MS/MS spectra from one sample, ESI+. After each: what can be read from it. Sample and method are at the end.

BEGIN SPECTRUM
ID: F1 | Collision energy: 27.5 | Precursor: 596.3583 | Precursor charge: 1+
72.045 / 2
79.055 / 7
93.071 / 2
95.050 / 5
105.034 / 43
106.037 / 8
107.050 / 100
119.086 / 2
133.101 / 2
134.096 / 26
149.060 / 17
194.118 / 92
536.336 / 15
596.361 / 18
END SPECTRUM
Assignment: Fragments: 194.118 C11H16NO2+, 107.050 C7H7O+. Likely formula C35H49NO7 ([M+H]+, ion C35H50NO7+). Class: Prenol lipids. (p = 0.97).
Candidates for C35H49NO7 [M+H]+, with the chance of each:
C=C1C(OC(=O)CC(c2ccccc2)N(C)C)CCC2(C)C1CC1CC(OC(C)=O)C(C)=C(C(OC(C)=O)C2O)C1(C)C (in silico): 0.15
C=C1C(OC(=O)CC(c2ccccc2)N(C)C)CCC2(C)CC(OC(C)=O)C3=C(C)C(OC(C)=O)CC(C(O)C12)C3(C)C (in silico): 0.03
something else: 0.82

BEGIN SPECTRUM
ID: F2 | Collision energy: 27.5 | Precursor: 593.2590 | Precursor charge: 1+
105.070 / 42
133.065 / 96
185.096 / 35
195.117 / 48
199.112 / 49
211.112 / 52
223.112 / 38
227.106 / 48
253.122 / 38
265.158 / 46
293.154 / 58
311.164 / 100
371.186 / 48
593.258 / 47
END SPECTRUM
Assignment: Fragment formulas: 311.164 C20H23O3+, 293.154 C20H21O2+, 133.065 C9H9O+. The ion is C30H41O12+. (p = 0.99).

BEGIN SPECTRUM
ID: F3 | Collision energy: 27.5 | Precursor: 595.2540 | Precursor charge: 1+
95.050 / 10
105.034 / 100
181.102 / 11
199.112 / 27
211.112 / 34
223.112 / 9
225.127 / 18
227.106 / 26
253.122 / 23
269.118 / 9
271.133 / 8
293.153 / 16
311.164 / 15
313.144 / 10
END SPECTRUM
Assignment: Peaks explained: 227.106 C15H15O2+, 211.112 C15H15O+, 199.112 C14H15O+, 105.034 C7H5O+. The ion is C33H39O10+. (p = 0.97).

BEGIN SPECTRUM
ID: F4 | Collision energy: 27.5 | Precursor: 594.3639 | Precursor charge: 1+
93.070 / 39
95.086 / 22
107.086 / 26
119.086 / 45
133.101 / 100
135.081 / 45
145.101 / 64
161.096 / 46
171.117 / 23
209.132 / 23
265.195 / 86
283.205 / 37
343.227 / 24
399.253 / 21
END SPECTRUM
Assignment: Likely formula C32H48O9 ([M+NH4]+, ion C32H52NO9+). (p = 0.98).

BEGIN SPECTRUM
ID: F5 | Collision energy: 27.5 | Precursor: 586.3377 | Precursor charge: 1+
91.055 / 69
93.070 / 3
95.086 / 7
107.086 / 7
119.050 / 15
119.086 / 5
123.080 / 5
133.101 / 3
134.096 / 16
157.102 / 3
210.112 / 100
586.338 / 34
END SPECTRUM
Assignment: Assigned ions: 210.112 C11H16NO3+, 134.096 C9H12N+, 119.050 C8H7O+, 91.055 C7H7+. The ion is C33H48NO8+. Class: Prenol lipids. (p = 1.00).

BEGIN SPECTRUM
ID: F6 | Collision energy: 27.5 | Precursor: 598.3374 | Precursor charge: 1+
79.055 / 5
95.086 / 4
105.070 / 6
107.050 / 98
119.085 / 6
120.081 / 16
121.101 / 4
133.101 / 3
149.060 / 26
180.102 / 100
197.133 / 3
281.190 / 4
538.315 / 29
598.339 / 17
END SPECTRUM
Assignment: Fragments: 538.315 C32H44NO6+, 180.102 C10H14NO2+, 149.060 C9H9O2+, 120.081 C8H10N+, 107.050 C7H7O+, 105.070 C8H9+. Likely formula C34H47NO8 ([M+H]+, ion C34H48NO8+). Class: Prenol lipids. (p = 0.98).
Candidates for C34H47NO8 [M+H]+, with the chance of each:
C=C1C(OC(=O)CC(NC)c2ccccc2)CCC2(C)C(O)C(OC(C)=O)C3=C(C)C(OC(C)=O)CC(C(O)C12)C3(C)C: 0.30
something else: 0.70

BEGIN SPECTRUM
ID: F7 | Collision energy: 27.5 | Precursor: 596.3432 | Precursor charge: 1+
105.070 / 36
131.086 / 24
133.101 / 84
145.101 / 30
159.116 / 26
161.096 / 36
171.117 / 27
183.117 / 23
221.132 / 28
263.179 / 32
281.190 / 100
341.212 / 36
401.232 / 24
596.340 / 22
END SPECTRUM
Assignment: Peaks explained: 281.190 C20H25O+, 161.096 C11H13O+, 133.101 C10H13+, 105.070 C8H9+. Likely formula C31H46O10 ([M+NH4]+, ion C31H50NO10+). Class: Prenol lipids. (p = 0.98).

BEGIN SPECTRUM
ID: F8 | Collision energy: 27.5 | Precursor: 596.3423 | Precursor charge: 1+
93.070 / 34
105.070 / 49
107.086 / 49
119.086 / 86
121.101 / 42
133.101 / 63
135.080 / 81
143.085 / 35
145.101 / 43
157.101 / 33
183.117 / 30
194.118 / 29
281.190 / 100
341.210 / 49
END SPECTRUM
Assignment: Peaks explained: 341.210 C22H29O3+, 281.190 C20H25O+, 135.080 C9H11O+, 133.101 C10H13+, 119.086 C9H11+, 107.086 C8H11+. The ion is C31H50NO10+. Class: Prenol lipids. (p = 0.99).

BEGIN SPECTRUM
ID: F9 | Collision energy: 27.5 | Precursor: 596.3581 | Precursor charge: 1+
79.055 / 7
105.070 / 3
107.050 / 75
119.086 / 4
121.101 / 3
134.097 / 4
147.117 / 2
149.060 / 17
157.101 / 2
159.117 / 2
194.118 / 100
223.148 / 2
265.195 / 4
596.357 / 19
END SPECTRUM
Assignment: Fragment formulas: 194.118 C11H16NO2+, 149.060 C9H9O2+, 107.050 C7H7O+, 79.055 C6H7+. The ion is C35H50NO7+. Class: Prenol lipids. (p = 1.00).

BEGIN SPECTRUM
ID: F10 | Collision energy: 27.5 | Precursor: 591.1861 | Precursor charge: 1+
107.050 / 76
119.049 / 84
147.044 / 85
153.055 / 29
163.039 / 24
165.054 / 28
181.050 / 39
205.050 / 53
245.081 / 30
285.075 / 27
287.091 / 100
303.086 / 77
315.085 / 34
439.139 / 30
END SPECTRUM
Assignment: Main product ions: 287.091 C16H15O5+, 147.044 C9H7O2+. Likely formula C32H30O11 ([M+H]+, ion C32H31O11+). (p = 0.97).

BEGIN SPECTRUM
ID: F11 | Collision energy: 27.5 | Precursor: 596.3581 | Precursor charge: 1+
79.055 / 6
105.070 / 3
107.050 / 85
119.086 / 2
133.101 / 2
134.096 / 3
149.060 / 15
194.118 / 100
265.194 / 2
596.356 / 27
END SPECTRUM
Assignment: Main product ions: 194.118 C11H16NO2+, 149.060 C9H9O2+, 107.050 C7H7O+. The ion is C35H50NO7+. Class: Prenol lipids. (p = 1.00).

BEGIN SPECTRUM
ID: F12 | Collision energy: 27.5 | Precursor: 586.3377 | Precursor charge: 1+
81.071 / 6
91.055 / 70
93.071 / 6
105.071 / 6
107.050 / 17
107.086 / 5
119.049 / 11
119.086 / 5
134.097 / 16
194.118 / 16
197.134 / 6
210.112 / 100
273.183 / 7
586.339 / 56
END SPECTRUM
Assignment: Assigned ions: 210.112 C11H16NO3+, 194.118 C11H16NO2+, 134.097 C9H12N+, 119.049 C8H7O+, 107.050 C7H7O+, 91.055 C7H7+. The ion is C33H48NO8+. Class: Prenol lipids. (p = 1.00).

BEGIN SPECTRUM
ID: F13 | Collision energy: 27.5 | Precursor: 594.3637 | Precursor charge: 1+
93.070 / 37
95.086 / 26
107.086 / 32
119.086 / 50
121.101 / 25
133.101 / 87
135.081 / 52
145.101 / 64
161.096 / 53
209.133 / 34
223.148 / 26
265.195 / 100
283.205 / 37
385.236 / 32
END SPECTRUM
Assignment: Fragments: 265.195 C20H25+, 161.096 C11H13O+, 145.101 C11H13+, 133.101 C10H13+. Likely formula C32H48O9 ([M+NH4]+, ion C32H52NO9+). (p = 0.98).

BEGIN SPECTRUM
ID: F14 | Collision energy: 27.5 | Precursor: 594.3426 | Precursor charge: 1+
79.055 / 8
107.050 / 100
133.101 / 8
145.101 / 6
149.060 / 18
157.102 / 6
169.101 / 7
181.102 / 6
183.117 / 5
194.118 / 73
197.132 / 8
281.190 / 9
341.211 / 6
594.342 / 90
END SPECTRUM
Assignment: Fragments: 194.118 C11H16NO2+, 149.060 C9H9O2+, 107.050 C7H7O+. Likely formula C35H47NO7 ([M+H]+, ion C35H48NO7+). Class: Prenol lipids. (p = 0.98).

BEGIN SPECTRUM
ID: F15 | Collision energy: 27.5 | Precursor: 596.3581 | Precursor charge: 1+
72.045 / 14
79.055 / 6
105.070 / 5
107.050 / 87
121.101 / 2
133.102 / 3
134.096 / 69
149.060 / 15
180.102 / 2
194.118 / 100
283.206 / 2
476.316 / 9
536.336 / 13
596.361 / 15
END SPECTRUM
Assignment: Fragments: 194.118 C11H16NO2+, 107.050 C7H7O+. Likely formula C35H49NO7 ([M+H]+, ion C35H50NO7+). Class: Prenol lipids. (p = 0.99).
Candidates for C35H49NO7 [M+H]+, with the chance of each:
C=C1C(OC(=O)CC(c2ccccc2)N(C)C)CCC2(C)C1CC1CC(OC(C)=O)C(C)=C(C(OC(C)=O)C2O)C1(C)C (in silico): 0.15
C=C1C(OC(=O)CC(c2ccccc2)N(C)C)CCC2(C)CC(OC(C)=O)C3=C(C)C(OC(C)=O)CC(C(O)C12)C3(C)C (in silico): 0.03
something else: 0.82

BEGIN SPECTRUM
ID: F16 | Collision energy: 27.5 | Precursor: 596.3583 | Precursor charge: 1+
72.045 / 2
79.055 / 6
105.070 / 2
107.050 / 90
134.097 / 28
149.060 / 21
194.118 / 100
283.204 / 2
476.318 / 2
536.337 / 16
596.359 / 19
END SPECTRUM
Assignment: Likely formula C35H49NO7 ([M+H]+, ion C35H50NO7+). Class: Prenol lipids. (p = 0.99).
Candidates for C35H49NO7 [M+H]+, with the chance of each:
C=C1C(OC(=O)CC(c2ccccc2)N(C)C)CCC2(C)C1CC1CC(OC(C)=O)C(C)=C(C(OC(C)=O)C2O)C1(C)C (in silico): 0.15
C=C1C(OC(=O)CC(c2ccccc2)N(C)C)CCC2(C)CC(OC(C)=O)C3=C(C)C(OC(C)=O)CC(C(O)C12)C3(C)C (in silico): 0.03
something else: 0.82

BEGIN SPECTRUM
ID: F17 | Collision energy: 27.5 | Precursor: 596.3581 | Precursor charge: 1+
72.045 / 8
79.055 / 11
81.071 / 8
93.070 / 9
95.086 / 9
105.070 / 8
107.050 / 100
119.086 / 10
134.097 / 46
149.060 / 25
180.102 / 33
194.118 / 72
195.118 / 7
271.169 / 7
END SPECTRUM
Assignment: Assigned ions: 194.118 C11H16NO2+, 180.102 C10H14NO2+, 149.060 C9H9O2+, 134.097 C9H12N+, 107.050 C7H7O+, 79.055 C6H7+. Likely formula C35H49NO7 ([M+H]+, ion C35H50NO7+). Class: Prenol lipids. (p = 0.97).
Candidates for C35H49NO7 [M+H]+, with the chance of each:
C=C1C(OC(=O)CC(c2ccccc2)N(C)C)CCC2(C)C1CC1CC(OC(C)=O)C(C)=C(C(OC(C)=O)C2O)C1(C)C (in silico): 0.15
C=C1C(OC(=O)CC(c2ccccc2)N(C)C)CCC2(C)CC(OC(C)=O)C3=C(C)C(OC(C)=O)CC(C(O)C12)C3(C)C (in silico): 0.03
something else: 0.82

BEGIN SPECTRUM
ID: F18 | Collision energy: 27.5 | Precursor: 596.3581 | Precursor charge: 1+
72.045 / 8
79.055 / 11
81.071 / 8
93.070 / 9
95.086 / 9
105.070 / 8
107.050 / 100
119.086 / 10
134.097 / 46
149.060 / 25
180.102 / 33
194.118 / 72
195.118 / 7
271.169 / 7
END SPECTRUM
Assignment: Assigned ions: 194.118 C11H16NO2+, 180.102 C10H14NO2+, 134.097 C9H12N+, 107.050 C7H7O+. Likely formula C35H49NO7 ([M+H]+, ion C35H50NO7+). Class: Prenol lipids. (p = 0.97).
Candidates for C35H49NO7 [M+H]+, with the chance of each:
C=C1C(OC(=O)CC(c2ccccc2)N(C)C)CCC2(C)C1CC1CC(OC(C)=O)C(C)=C(C(OC(C)=O)C2O)C1(C)C (in silico): 0.15
C=C1C(OC(=O)CC(c2ccccc2)N(C)C)CCC2(C)CC(OC(C)=O)C3=C(C)C(OC(C)=O)CC(C(O)C12)C3(C)C (in silico): 0.03
something else: 0.82

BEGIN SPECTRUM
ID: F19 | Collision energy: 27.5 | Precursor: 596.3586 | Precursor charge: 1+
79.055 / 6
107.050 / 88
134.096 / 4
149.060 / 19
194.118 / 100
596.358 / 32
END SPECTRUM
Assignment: Assigned ions: 194.118 C11H16NO2+, 149.060 C9H9O2+, 107.050 C7H7O+. The ion is C35H50NO7+. Class: Prenol lipids. (p = 1.00).

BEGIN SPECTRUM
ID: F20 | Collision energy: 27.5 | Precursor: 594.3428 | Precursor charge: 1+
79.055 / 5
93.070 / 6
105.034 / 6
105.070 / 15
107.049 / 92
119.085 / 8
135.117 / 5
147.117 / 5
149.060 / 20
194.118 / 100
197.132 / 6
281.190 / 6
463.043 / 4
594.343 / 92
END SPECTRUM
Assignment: Main product ions: 194.118 C11H16NO2+, 149.060 C9H9O2+, 107.049 C7H7O+, 105.070 C8H9+. Likely formula C35H47NO7 ([M+H]+, ion C35H48NO7+). Class: Prenol lipids. (p = 0.96).

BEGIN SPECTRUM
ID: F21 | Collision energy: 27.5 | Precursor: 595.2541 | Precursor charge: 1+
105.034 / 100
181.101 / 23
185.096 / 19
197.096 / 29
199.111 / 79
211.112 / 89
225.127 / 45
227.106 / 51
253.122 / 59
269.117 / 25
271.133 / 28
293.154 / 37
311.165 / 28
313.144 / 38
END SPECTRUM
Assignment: Main product ions: 211.112 C15H15O+, 199.111 C14H15O+, 105.034 C7H5O+. The ion is C33H39O10+. (p = 0.97).

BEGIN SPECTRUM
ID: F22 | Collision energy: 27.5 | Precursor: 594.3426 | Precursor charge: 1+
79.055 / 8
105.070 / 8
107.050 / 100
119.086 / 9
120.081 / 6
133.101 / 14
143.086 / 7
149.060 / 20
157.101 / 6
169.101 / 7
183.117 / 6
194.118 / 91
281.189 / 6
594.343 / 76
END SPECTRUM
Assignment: Likely formula C35H47NO7 ([M+H]+, ion C35H48NO7+). Class: Prenol lipids. (p = 0.98).

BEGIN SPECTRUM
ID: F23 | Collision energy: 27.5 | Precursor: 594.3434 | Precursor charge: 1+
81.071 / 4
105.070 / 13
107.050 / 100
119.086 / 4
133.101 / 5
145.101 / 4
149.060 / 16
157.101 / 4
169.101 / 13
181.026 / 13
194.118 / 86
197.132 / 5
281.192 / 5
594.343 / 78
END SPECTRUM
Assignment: Fragments: 194.118 C11H16NO2+, 107.050 C7H7O+. Likely formula C35H47NO7 ([M+H]+, ion C35H48NO7+). Class: Prenol lipids. (p = 0.97).

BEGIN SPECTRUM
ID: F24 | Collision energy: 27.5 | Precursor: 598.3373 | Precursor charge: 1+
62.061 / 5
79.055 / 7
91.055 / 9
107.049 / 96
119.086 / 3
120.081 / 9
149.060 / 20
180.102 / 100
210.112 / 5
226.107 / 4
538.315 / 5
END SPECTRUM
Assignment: Fragment formulas: 180.102 C10H14NO2+, 107.049 C7H7O+. Likely formula C34H47NO8 ([M+H]+, ion C34H48NO8+). Class: Prenol lipids. (p = 0.99).
Candidates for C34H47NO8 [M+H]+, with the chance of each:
C=C1C(OC(=O)CC(NC)c2ccccc2)CCC2(C)C(O)C(OC(C)=O)C3=C(C)C(OC(C)=O)CC(C(O)C12)C3(C)C: 0.30
something else: 0.70

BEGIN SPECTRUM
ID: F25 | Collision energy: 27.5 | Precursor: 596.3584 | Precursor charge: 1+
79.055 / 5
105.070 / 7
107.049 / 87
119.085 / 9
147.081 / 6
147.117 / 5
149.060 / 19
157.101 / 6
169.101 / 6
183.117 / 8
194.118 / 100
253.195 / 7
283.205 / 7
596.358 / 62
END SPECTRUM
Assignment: Fragments: 194.118 C11H16NO2+, 149.060 C9H9O2+, 119.085 C9H11+, 107.049 C7H7O+. The ion is C35H50NO7+. Class: Prenol lipids. (p = 1.00).

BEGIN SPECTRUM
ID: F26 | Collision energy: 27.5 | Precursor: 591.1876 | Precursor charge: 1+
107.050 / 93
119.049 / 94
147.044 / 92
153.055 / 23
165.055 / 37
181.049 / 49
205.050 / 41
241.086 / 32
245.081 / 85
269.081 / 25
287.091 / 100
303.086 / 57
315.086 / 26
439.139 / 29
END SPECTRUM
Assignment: Assigned ions: 287.091 C16H15O5+, 119.049 C8H7O+. Likely formula C32H30O11 ([M+H]+, ion C32H31O11+). (p = 0.97).

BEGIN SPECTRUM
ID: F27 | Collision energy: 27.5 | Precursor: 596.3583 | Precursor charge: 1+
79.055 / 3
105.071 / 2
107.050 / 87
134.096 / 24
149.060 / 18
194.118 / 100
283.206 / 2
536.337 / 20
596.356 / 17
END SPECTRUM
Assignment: Assigned ions: 536.337 C33H46NO5+, 194.118 C11H16NO2+, 134.096 C9H12N+, 107.050 C7H7O+. Likely formula C35H49NO7 ([M+H]+, ion C35H50NO7+). Class: Prenol lipids. (p = 0.99).
Candidates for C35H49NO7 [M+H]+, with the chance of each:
C=C1C(OC(=O)CC(c2ccccc2)N(C)C)CCC2(C)C1CC1CC(OC(C)=O)C(C)=C(C(OC(C)=O)C2O)C1(C)C (in silico): 0.15
C=C1C(OC(=O)CC(c2ccccc2)N(C)C)CCC2(C)CC(OC(C)=O)C3=C(C)C(OC(C)=O)CC(C(O)C12)C3(C)C (in silico): 0.03
something else: 0.82

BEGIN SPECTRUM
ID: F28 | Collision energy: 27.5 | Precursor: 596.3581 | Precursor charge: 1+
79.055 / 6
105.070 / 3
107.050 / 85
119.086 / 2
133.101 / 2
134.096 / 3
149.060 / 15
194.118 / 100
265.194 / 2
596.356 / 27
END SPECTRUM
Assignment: Assigned ions: 194.118 C11H16NO2+, 149.060 C9H9O2+, 107.050 C7H7O+, 79.055 C6H7+. The ion is C35H50NO7+. Class: Prenol lipids. (p = 1.00).

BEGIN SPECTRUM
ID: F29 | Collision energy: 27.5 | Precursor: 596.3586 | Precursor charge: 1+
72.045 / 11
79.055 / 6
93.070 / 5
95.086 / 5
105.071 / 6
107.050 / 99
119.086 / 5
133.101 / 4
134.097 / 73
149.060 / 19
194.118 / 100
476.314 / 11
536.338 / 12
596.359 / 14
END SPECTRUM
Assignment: Main product ions: 536.338 C33H46NO5+, 194.118 C11H16NO2+, 149.060 C9H9O2+, 134.097 C9H12N+, 107.050 C7H7O+, 72.045 C3H6NO+. Likely formula C35H49NO7 ([M+H]+, ion C35H50NO7+). Class: Prenol lipids. (p = 0.99).
Candidates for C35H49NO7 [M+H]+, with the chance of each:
C=C1C(OC(=O)CC(c2ccccc2)N(C)C)CCC2(C)C1CC1CC(OC(C)=O)C(C)=C(C(OC(C)=O)C2O)C1(C)C (in silico): 0.15
C=C1C(OC(=O)CC(c2ccccc2)N(C)C)CCC2(C)CC(OC(C)=O)C3=C(C)C(OC(C)=O)CC(C(O)C12)C3(C)C (in silico): 0.03
something else: 0.82

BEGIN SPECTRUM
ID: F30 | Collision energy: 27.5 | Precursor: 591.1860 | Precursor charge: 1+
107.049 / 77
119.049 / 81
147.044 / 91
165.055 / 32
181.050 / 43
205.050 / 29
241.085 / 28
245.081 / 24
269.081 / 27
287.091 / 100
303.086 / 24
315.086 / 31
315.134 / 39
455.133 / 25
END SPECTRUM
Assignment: Fragment formulas: 287.091 C16H15O5+, 147.044 C9H7O2+, 119.049 C8H7O+, 107.049 C7H7O+. Likely formula C32H30O11 ([M+H]+, ion C32H31O11+). (p = 0.97).

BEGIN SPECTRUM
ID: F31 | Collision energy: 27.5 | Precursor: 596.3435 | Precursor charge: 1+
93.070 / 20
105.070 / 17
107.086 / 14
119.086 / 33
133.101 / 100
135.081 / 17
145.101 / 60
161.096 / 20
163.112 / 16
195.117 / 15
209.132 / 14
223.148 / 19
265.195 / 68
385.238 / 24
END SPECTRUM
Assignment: Fragments: 265.195 C20H25+, 133.101 C10H13+. Likely formula C31H46O10 ([M+NH4]+, ion C31H50NO10+). Class: Prenol lipids. (p = 0.98).

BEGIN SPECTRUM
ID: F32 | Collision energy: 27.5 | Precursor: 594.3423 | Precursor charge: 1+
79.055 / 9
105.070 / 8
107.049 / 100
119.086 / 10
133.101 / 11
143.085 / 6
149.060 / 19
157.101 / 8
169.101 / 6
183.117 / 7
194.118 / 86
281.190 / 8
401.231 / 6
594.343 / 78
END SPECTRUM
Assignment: Peaks explained: 194.118 C11H16NO2+, 149.060 C9H9O2+, 133.101 C10H13+, 119.086 C9H11+, 107.049 C7H7O+, 79.055 C6H7+. Likely formula C35H47NO7 ([M+H]+, ion C35H48NO7+). Class: Prenol lipids. (p = 0.97).

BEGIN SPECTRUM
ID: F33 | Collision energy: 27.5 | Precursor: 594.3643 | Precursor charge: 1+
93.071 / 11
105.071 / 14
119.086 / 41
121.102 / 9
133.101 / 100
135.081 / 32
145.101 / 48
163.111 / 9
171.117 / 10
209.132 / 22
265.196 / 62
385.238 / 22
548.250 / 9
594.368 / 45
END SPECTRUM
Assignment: Fragment formulas: 265.196 C20H25+, 133.101 C10H13+. Likely formula C32H48O9 ([M+NH4]+, ion C32H52NO9+). (p = 0.96).

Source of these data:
Organism listed for the study: Taxus wallichiana var. chinensis
Acquired on: Q Exactive
Dataset: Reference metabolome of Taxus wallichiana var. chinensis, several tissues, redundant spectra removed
